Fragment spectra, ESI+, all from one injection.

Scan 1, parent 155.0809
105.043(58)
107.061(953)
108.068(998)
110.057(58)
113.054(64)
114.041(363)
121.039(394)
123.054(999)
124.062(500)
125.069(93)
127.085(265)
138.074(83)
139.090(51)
C7H10N2O2, [M+H]+: COCc1c[n+]([O-])c(C)cn1 or an isomer (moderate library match). tR 140 s.
Peak assignments: 107.061 C6H7N2+ (loss of CH4O2) | 108.068 C6H8N2+• | 123.054 C6H7N2O+ (loss of CH4O) | 124.062 C6H8N2O+• | 125.069 C6H9N2O+ (loss of CH2O)

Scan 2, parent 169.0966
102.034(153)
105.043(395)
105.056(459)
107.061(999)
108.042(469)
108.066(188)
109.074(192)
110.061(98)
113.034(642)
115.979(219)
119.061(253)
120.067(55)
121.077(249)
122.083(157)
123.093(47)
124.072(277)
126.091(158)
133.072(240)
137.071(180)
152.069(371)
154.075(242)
Ion C8H13N2O2+, likely [M+H]+ of C8H12N2O2; structure open. tR 165 s.
Peak assignments: 102.034 C7H4N+ (loss of CH9NO2) | 105.043 C6H5N2+ (loss of C2H8O2) | 105.056 C7H7N+• | 107.061 C6H7N2+ (loss of C2H6O2) | 113.034 C4H5N2O2+ (loss of C4H8) | 119.061 C7H7N2+ (loss of CH6O2) | 122.083 C7H10N2+• | 126.091 C7H12NO+ (loss of HNCO) | 137.071 C7H9N2O+ (loss of CH4O) | 152.069 C8H10NO2+ (loss of NH3)

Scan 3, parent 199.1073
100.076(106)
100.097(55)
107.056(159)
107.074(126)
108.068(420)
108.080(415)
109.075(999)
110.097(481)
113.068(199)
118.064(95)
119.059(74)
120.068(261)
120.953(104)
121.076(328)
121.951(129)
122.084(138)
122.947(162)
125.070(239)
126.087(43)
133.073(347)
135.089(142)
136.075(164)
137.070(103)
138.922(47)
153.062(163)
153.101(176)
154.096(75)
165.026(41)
Ion C9H15N2O3+, likely [M+H]+ of C9H14N2O3; structure open. tR 145 s.
Peak assignments: 100.076 C5H10NO+ (loss of C4H5NO2) | 108.068 C6H8N2+• | 108.080 C7H10N+ (loss of C2H5NO3) | 109.075 C6H9N2+ (loss of C3H6O3) | 110.097 C7H12N+ (loss of C2H3NO3) | 118.064 C8H8N+ (loss of CH7NO3) | 119.059 C7H7N2+ (loss of C2H8O3) | 120.068 C7H8N2+• | 121.076 C7H9N2+ (loss of C2H6O3) | 125.070 C6H9N2O+ (loss of C3H6O2) | 136.075 C8H10NO+ (loss of CH5NO2) | 137.070 C7H9N2O+ (loss of C2H6O2) | 153.101 C8H13N2O+ (loss of CH2O2)
Ranked candidates for C9H14N2O3 [M+H]+: 26% 2-Methyl-3-(2',3',4'-trihydroxybutyl)pyrazine, Cc1nccnc1CC(O)C(O)CO | 4% O=C1NC(CCO)C(=O)N2CCCC12 | 70% not listed

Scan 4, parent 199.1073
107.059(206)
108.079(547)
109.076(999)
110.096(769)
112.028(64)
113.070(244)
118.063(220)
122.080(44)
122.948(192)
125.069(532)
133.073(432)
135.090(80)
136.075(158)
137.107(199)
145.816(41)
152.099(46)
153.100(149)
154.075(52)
Ion C9H15N2O3+, likely [M+H]+ of C9H14N2O3; structure open. tR 140 s.
Peak assignments: 107.059 C6H7N2+ (loss of C3H8O3) | 108.079 C7H10N+ (loss of C2H5NO3) | 109.076 C6H9N2+ (loss of C3H6O3) | 110.096 C7H12N+ (loss of C2H3NO3) | 113.070 C5H9N2O+ (loss of C4H6O2) | 122.080 C4H12NO3+ (loss of C5H3N) | 125.069 C6H9N2O+ (loss of C3H6O2) | 135.090 C8H11N2+ (loss of CH2O2 + H2O) | 136.075 C8H10NO+ (loss of CH5NO2) | 137.107 C8H13N2+ (loss of CH2O3) | 153.100 C8H13N2O+ (loss of CH2O2)

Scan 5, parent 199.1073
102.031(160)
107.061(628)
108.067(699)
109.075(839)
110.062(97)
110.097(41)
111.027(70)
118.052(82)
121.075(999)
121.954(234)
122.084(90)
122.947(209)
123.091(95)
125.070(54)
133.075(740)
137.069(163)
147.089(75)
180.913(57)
Ion C9H15N2O3+, likely [M+H]+ of C9H14N2O3; structure open. Class: Diazines. tR 155 s.
Peak assignments: 107.061 C6H7N2+ (loss of C3H8O3) | 108.067 C6H8N2+• | 109.075 C6H9N2+ (loss of C3H6O3) | 121.075 C7H9N2+ (loss of C2H6O3) | 123.091 C7H11N2+ (loss of C2H4O3) | 125.070 C6H9N2O+ (loss of C3H6O2) | 133.075 C8H9N2+ (loss of CH6O3)
Ranked candidates for C9H14N2O3 [M+H]+: 45% 2-Methyl-3-(2',3',4'-trihydroxybutyl)pyrazine, Cc1nccnc1CC(O)C(O)CO | 55% not listed

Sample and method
Study organism: Environmental
Instrument: Agilent 6545 LC/Q-TOF
Sample metadata: medium: GAM medium; treatment: CortisoneAcetate
Data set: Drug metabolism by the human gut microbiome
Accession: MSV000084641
